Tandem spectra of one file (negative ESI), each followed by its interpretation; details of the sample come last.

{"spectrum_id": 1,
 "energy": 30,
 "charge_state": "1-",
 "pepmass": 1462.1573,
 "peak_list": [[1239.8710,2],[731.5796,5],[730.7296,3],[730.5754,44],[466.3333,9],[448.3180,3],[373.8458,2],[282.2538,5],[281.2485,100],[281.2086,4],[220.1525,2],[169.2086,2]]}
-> The ion is C82H163N2O14P2-. This ion alone may not settle the call. (p = 0.98). Retention time: 1014 s.
Fragment ions: 281.2086 = C12H29N2O5-; 281.2485 = C18H33O2-; 466.3333 = C30H44NO3-

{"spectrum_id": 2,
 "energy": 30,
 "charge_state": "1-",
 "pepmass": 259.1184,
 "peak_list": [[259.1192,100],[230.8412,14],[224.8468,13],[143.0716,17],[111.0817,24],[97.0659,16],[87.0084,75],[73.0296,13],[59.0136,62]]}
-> The ion is C12H19O6-. (p = 1.00). Retention time: 1014 s.
Fragment ions: 59.0136 = C2H3O2-; 73.0296 = C3H5O2-; 87.0084 = C3H3O3-; 97.0659 = C6H9O-; 111.0817 = C7H11O-; 143.0716 = C7H11O3-; 259.1192 = C12H19O6- precursor

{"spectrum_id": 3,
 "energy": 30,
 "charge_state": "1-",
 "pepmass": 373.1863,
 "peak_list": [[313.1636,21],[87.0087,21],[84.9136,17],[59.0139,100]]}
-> The ion is C18H29O8-. (p = 0.96). Retention time: 1014 s.
Fragment ions: 59.0139 = C2H3O2-; 87.0087 = C3H3O3-

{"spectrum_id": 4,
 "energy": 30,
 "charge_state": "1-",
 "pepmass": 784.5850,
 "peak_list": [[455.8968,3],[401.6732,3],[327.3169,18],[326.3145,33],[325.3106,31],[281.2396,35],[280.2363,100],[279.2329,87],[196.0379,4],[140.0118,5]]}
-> PE 18:2_21:0, C44H84NO8P, [M-H]-; phosphatidylethanolamine by its class-specific fragments. Chain lengths come from the fragments; sn-positions and double-bond positions are open. Retention time: 1014 s.
Fragment ions: 140.0118 = C2H7NO4P-; 196.0379 = C5H11NO5P-; 279.2329 = C18H31O2-; 325.3106 = C21H41O2-

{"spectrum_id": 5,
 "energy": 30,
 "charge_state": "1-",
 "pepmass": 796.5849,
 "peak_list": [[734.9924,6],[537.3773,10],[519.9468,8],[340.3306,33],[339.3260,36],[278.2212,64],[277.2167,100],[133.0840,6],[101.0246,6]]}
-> C45H83NO8P-; most likely C45H84NO8P as [M-H]-. No structure assigned. Class: Glycerophospholipids. (p = 0.99). Retention time: 1014 s.
Fragment ions: 101.0246 = C4H5O3-; 277.2167 = C18H29O2-; 339.3260 = C22H43O2-

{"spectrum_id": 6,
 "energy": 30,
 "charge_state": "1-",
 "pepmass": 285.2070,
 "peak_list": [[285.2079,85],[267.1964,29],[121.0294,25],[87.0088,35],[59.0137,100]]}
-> The ion is C16H29O4-. (p = 1.00). Retention time: 1015 s.
Fragment ions: 59.0137 = C2H3O2-; 87.0088 = C3H3O3-; 121.0294 = C7H5O2-; 267.1964 = C16H27O3- loss of H2O; 285.2079 = C16H29O4- precursor

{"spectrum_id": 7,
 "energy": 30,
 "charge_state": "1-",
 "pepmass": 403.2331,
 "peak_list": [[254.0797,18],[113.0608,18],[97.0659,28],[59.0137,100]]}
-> The ion is C20H35O8-. (p = 0.97). Retention time: 1015 s.
Fragment ions: 59.0137 = C2H3O2-; 97.0659 = C6H9O-; 113.0608 = C6H9O2-

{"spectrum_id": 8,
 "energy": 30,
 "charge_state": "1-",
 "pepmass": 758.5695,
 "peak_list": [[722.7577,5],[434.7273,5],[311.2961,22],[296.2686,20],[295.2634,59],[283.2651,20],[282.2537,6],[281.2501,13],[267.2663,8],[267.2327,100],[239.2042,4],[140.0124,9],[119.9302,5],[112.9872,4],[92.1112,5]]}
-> PE 37:1, C42H82NO8P, [M-H]-; phosphatidylethanolamine by its class-specific fragments. Retention time: 1016 s.
Fragment ions: 112.9872 = C4HO4-; 140.0124 = C2H7NO4P-; 267.2327 = C17H31O2-; 283.2651 = C18H35O2-; 295.2634 = C19H35O2-; 311.2961 = C20H39O2-

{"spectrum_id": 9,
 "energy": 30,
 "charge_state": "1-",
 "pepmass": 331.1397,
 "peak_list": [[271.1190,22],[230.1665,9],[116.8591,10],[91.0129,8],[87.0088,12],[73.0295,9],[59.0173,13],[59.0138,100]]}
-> The ion is C15H23O8-. (p = 0.99). Retention time: 1016 s.
Fragment ions: 59.0138 = C2H3O2-; 73.0295 = C3H5O2-; 87.0088 = C3H3O3-; 271.1190 = C13H19O6- loss of C2H4O2

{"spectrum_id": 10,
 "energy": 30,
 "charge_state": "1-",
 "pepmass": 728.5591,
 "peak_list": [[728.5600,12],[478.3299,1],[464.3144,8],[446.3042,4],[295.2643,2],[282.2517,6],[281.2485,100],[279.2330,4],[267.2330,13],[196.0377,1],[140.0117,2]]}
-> PE O-36:2, C41H80NO7P, [M-H]- (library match). Only the total of carbons and double bonds is known. Retention time: 1017 s.
Fragment ions: 140.0117 = C2H7NO4P-; 279.2330 = C18H31O2-; 281.2485 = C18H33O2-; 446.3042 = C23H45NO5P-; 464.3144 = C23H47NO6P-; 728.5600 = C41H79NO7P- precursor

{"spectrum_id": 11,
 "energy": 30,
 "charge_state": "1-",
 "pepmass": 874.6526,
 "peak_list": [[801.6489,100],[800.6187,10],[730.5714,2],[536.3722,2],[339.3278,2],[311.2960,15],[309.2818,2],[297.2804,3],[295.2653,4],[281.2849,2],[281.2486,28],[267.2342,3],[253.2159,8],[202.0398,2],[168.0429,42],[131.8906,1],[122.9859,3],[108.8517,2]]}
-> Head-group and chain ions give phosphatidylcholine: PC 18:1_20:0, C46H90NO8P, [M+CH3COO]-. Retention time: 1017 s.
Fragment ions: 168.0429 = C4H11NO4P-; 281.2486 = C18H33O2-; 311.2960 = C20H39O2-; 800.6187 = C45H87NO8P- loss of C3H6O2

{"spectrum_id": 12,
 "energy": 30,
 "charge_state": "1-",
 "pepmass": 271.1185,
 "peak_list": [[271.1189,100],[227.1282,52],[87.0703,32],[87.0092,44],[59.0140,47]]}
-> The ion is C13H19O6-. (p = 0.96). Retention time: 1017 s.
Fragment ions: 59.0140 = C2H3O2-; 87.0092 = C3H3O3-; 227.1282 = C12H19O4- loss of CO2; 271.1189 = C13H19O6- precursor
Chance of each structure for C13H20O6 [M-H]-: 6-Acetoxy-piliformic-acid, CC(=O)OCCCCCC=C(C(=O)O)C(C)C(=O)O 9%; Asperitaconic acid B, C=C(C(=O)O)C(CCCCCCOC(C)=O)C(=O)O 9%; other 82%

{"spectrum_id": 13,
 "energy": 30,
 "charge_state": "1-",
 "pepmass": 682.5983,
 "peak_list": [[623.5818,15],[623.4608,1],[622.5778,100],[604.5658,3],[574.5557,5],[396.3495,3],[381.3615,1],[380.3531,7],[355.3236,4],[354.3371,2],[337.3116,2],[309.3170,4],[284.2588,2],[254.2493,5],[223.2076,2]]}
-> The ion is C41H80NO6-. (p = 1.00). Retention time: 1017 s.
Fragment ions: 254.2493 = C16H32NO-; 380.3531 = C24H46NO2-; 574.5557 = C38H72NO2-; 622.5778 = C39H76NO4- loss of C2H4O2

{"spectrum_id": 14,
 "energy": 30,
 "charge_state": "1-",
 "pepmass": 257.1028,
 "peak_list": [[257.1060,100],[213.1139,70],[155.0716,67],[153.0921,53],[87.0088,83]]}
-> The ion is C12H17O6-. (p = 0.97). Retention time: 1017 s.
Fragment ions: 87.0088 = C3H3O3-; 153.0921 = C9H13O2-; 155.0716 = C8H11O3-; 213.1139 = C11H17O4- loss of CO2; 257.1060 = C12H17O6- precursor

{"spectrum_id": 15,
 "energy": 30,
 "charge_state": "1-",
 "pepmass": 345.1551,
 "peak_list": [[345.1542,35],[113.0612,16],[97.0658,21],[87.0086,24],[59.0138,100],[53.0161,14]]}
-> Best ion formula, uncertain: C16H25O8-. (p = 0.87). Retention time: 1018 s.
Fragment ions: 59.0138 = C2H3O2-; 87.0086 = C3H3O3-; 97.0658 = C6H9O-; 113.0612 = C6H9O2-; 345.1542 = C16H25O8- precursor

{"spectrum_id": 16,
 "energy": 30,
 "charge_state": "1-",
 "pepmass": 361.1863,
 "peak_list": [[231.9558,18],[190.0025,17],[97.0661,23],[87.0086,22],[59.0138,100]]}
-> The ion is C17H29O8-. (p = 0.92). Retention time: 1018 s.
Fragment ions: 59.0138 = C2H3O2-; 87.0086 = C3H3O3-; 97.0661 = C6H9O-

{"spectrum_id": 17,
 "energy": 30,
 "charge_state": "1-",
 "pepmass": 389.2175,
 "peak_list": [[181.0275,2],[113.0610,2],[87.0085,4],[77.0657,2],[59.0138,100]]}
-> The ion is C19H33O8-. (p = 0.95). Retention time: 1018 s.
Fragment ions: 59.0138 = C2H3O2-

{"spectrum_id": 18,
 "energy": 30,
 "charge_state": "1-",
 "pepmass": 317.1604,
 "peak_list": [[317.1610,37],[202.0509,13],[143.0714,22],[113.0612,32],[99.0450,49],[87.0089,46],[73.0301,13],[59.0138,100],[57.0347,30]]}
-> The ion is C15H25O7-. (p = 0.92). Retention time: 1019 s.
Fragment ions: 57.0347 = C3H5O-; 59.0138 = C2H3O2-; 73.0301 = C3H5O2-; 87.0089 = C3H3O3-; 99.0450 = C5H7O2-; 113.0612 = C6H9O2-; 143.0714 = C7H11O3-; 317.1610 = C15H25O7- precursor

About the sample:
Organism or sample type: Caenorhabditis elegans
Mass spectrometer: Thermo Orbitrap ID-X Tribrid
Preparation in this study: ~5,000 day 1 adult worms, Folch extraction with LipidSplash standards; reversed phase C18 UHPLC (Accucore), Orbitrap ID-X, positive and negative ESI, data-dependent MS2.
Genotype: wild type
Material: whole worms (day 1 adults)
Medium: NGM plates with OP50, 51 mM NaCl
Time: day 1 adult
Method: negative mode lipidomics, C18
Project: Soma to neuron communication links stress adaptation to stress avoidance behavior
